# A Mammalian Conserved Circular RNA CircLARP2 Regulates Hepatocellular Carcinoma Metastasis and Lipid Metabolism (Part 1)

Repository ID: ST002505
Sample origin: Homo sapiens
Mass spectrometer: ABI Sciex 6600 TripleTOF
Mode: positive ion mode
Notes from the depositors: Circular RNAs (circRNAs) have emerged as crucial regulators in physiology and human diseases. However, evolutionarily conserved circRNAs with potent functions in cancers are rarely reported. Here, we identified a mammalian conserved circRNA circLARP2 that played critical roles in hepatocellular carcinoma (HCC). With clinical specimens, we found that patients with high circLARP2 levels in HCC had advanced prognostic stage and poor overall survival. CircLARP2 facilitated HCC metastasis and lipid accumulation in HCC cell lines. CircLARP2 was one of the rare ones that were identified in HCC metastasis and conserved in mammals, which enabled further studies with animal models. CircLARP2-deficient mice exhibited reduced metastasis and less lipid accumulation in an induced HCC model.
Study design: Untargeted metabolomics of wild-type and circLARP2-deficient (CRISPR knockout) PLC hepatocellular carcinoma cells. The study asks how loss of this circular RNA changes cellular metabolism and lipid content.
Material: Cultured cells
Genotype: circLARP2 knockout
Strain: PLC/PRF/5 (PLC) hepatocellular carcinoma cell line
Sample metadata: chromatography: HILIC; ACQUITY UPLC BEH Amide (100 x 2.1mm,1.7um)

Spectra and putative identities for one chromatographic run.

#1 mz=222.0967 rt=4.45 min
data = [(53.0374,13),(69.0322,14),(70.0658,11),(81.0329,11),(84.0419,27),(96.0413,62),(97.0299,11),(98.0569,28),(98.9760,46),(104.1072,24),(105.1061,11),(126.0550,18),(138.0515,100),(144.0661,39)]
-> C8H16NO6+; most likely C8H15NO6 as [M+H]+. No structure assigned. Class: Organooxygen compounds. Estimated probability 0.95.
Annotated peaks: 144.0661: C6H10NO3+ (loss of C2H6O3); 126.0550: C6H8NO2+ (loss of C2H8O4); 104.1072: C5H14NO+; 97.0299: C5H5O2+; 81.0329: C5H5O+; 70.0658: C4H8N+; 69.0322: C4H5O+; 53.0374: C4H5+
Chance of each structure for C8H15NO6 [M+H]+: N-acetylglucosamine, CC(=O)NC1C(O)OC(CO)C(O)C1O 0.36; N-Acetyl-D-Mannosamine, CC(=O)NC(C=O)C(O)C(O)C(O)CO 0.11; CC(=O)NC(C(=O)C(O)CO)C(O)CO 0.04; not listed 0.49

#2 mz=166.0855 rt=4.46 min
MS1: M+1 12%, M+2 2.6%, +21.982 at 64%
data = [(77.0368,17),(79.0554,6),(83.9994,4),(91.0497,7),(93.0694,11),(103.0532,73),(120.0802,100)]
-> Putatively Phenylalanine (C9H11NO2, [M+H]+): c1cccc(CC(N)C(=O)O)c1. Compound class: Organic acids and derivatives > Carboxylic acids and derivatives.
Annotated peaks: 120.0802: C8H10N+ phenylalanine immonium; 103.0532: C8H7+ (loss of CH5NO2); 93.0694: C7H9+ (piece *Cc1ccccc1); 79.0554: C6H7+ (piece *c1ccccc1)

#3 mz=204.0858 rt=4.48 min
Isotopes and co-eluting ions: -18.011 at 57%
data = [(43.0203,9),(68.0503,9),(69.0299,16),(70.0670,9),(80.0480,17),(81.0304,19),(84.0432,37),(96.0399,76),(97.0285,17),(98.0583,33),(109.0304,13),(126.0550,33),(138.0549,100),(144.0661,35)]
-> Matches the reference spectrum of N-acetylglucosamine. Formula C8H15NO6, ion [M+H-H2O]+, structure CC(O)=NC1C(O)OC(CO)C(O)C1O. Could also be N-Acetyl-D-Mannosamine (CC(O)=NC(C=O)C(O)C(O)C(O)CO). Belongs to Organic oxygen compounds / Organooxygen compounds.
Annotated peaks: 144.0661: C6H10NO3+ (loss of C2H4O2); 138.0549: C7H8NO2+ (loss of CH6O3); 126.0550: C6H8NO2+ (loss of C2H6O3); 97.0285: C5H5O2+; 84.0432: C4H6NO+; 80.0480: C5H6N+; 68.0503: C4H6N+

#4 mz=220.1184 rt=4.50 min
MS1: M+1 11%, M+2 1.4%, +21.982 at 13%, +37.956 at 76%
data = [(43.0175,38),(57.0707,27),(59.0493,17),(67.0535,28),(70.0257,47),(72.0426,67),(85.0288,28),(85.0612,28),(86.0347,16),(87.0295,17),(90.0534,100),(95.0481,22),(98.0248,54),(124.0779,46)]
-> [M+H]+, C9H17NO5, CC(C)(CO)C(O)C(=O)NCCC(=O)O, pantothenic acid [level 2] Regioisomers cannot be ruled out by MS2. Class: Organic oxygen compounds / Organooxygen compounds.
Annotated peaks: 98.0248: C4H4NO2+; 95.0481: C6H7O+; 90.0534: C3H8NO2+; 67.0535: C5H7+; 59.0493: C3H7O+; 57.0707: C4H9+; 43.0175: C2H3O+

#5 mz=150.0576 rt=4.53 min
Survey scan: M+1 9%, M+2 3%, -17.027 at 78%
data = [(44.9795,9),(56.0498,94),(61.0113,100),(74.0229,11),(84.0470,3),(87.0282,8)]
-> [M+H]+ of Methionine (C5H11NO2S); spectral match. CSCCC(N)C(=O)O No standard was run, so an isomer is possible. Belongs to Carboxylic acids and derivatives.
Annotated peaks: 74.0229: C2H4NO2+ (loss of C3H8S); 61.0113: C2H5S+ (loss of C3H7NO2); 56.0498: C3H6N+ (loss of C2H6O2S)

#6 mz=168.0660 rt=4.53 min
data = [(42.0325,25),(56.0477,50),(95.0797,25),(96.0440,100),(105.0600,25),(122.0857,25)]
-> Ion formula C8H10NO3+; adduct and structure open. Estimated probability 0.99.
Annotated peaks: 96.0440: C5H6NO+ (loss of C3H4O2); 42.0325: C2H4N+

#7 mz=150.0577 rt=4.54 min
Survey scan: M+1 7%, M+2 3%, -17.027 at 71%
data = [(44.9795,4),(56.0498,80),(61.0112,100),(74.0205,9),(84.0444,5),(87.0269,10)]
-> [M+H]+ of Methionine (C5H11NO2S); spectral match. CSCCC(N)C(=O)O. Class: Organic acids and derivatives > Carboxylic acids and derivatives.
Annotated peaks: 87.0269: C4H7S+ (loss of CH5NO2); 84.0444: C4H6NO+ (loss of CH6OS); 61.0112: C2H5S+ (loss of C3H7NO2); 56.0498: C3H6N+ (loss of C2H6O2S)

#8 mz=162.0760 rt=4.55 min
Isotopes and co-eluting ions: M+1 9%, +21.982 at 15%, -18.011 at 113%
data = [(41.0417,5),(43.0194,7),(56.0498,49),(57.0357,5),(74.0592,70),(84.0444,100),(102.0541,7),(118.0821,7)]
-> C6H12NO4+; most likely C6H11NO4 as [M+H]+. No structure assigned. Class: Carboxylic acids and derivatives. Estimated probability 0.94.
Annotated peaks: 102.0541: C4H8NO2+ (loss of C2H4O2); 84.0444: C4H6NO+ (loss of C2H6O3); 74.0592: C3H8NO+ (loss of C3H4O3); 56.0498: C3H6N+; 43.0194: C2H3O+
Chance of each structure for C6H11NO4 [M+H]+: Glutamic acid gamma methyl ester, COC(=O)CCC(N)C(=O)O 0.41; methyl glutamate, COC(=O)C(N)CCC(=O)O 0.06; not listed 0.53

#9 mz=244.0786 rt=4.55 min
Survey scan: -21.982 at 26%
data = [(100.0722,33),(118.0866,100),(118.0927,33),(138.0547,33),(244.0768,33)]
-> C8H15NNaO6+; most likely C8H15NO6 as [M+Na]+. No structure assigned. Class: Organooxygen compounds. This ion alone may not settle the call. Estimated probability 0.91.
Annotated peaks: 244.0768: C8H15NNaO6+ precursor; 138.0547: C7H8NO2+; 118.0866: C5H12NO2+

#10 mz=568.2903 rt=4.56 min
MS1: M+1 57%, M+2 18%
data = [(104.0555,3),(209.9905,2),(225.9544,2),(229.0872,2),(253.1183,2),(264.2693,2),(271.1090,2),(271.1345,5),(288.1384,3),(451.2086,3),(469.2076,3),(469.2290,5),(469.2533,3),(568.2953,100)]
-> Unknown.

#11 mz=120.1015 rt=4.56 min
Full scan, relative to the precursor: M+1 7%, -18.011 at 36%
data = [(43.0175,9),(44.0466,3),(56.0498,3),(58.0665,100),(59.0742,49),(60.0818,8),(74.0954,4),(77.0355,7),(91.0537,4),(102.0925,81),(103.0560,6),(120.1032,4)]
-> Ion formula C5H14NO2+; adduct and structure open. Estimated probability 1.00.
Annotated peaks: 120.1032: C5H14NO2+ precursor; 102.0925: C5H12NO+ (loss of H2O); 74.0954: C4H12N+ (loss of CH2O2); 60.0818: C3H10N+ (loss of C2H4O2); 58.0665: C3H8N+ (loss of C2H6O2); 43.0175: C2H3O+ (loss of C3H11NO)

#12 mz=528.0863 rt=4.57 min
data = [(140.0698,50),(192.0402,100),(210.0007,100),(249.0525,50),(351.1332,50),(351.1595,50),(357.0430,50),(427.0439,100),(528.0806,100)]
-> Unassigned.

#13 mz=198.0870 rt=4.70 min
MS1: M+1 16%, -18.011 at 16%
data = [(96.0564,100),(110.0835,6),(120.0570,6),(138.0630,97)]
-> C8H12N3O3+; most likely C8H11N3O3 as [M+H]+. No structure assigned. Estimated probability 0.99.
Annotated peaks: 96.0564: C4H6N3+
Chance of each structure for C8H11N3O3 [M+H]+: 3-(2-acetamido-1H-imidazol-5-yl)propanoic acid, CC(=O)Nc1ncc(CCC(=O)O)[nH]1 0.19; CC(=O)Nc1nc[nH]c1CCC(=O)O (in silico) 0.03; not listed 0.78

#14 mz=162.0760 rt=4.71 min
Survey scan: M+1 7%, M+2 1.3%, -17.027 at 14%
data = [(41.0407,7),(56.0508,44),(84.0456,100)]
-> Ion formula C6H12NO4+; adduct and structure open. Class: Carboxylic acids and derivatives. Estimated probability 1.00.
Annotated peaks: 84.0456: C4H6NO+ (loss of C2H6O3); 56.0508: C3H6N+

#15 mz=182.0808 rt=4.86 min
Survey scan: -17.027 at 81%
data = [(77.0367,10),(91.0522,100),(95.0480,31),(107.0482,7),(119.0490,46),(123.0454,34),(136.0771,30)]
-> [M+H]+, C9H11NO3, NC(Cc1ccc(O)cc1)C(=O)O, Tyrosine [level 2]. (Carboxylic acids and derivatives).
Annotated peaks: 136.0771: C8H10NO+ tyrosine immonium; 123.0454: C7H7O2+ (loss of C2H5NO); 119.0490: C8H7O+ (loss of CH5NO2); 107.0482: C7H7O+ hydroxybenzyl; 95.0480: C6H7O+ (piece *c1ccc(O)cc1)

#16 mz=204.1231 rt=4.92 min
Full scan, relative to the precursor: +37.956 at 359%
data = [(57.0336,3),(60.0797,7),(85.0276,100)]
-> Neutral formula C9H17NO4 ([M+H]+); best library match Acetylcarnitine, SMILES CC(=O)OC(CC(=O)[O-])C[N+](C)(C)C. Belongs to Lipids and lipid-like molecules / Fatty Acyls.
Annotated peaks: 85.0276: C4H5O2+ acylcarnitine marker; 60.0797: C3H10N+ protonated trimethylamine; 57.0336: C3H5O+

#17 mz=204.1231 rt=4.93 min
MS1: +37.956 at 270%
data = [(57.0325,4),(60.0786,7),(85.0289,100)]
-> Ion formula C9H18NO4+; adduct and structure open. Estimated probability 1.00.
Annotated peaks: 85.0289: C4H5O2+

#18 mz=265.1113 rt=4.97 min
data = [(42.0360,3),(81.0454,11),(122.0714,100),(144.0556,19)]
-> Ion formula C12H17N4OS+; adduct and structure open. Class: Diazines. Estimated probability 0.99.
Annotated peaks: 144.0556: C8H6N3+; 122.0714: C6H8N3+; 81.0454: C4H5N2+

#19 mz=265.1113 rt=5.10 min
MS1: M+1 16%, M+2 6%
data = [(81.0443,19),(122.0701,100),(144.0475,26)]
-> Putatively Thiamine (C12H17N4OS, [M]+): Cc1ncc(C[n+]2csc(CCO)c2C)c(=N)[nH]1. (Organoheterocyclic compounds > Diazines).
Annotated peaks: 144.0475: C6H10NOS+; 122.0701: C6H8N3+ (piece *Cc1cnc(C)[nH]c1=N); 81.0443: C4H5N2+

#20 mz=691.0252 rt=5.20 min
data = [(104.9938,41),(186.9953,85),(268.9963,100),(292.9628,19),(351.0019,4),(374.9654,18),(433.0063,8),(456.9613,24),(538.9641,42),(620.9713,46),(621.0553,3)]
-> No annotation.
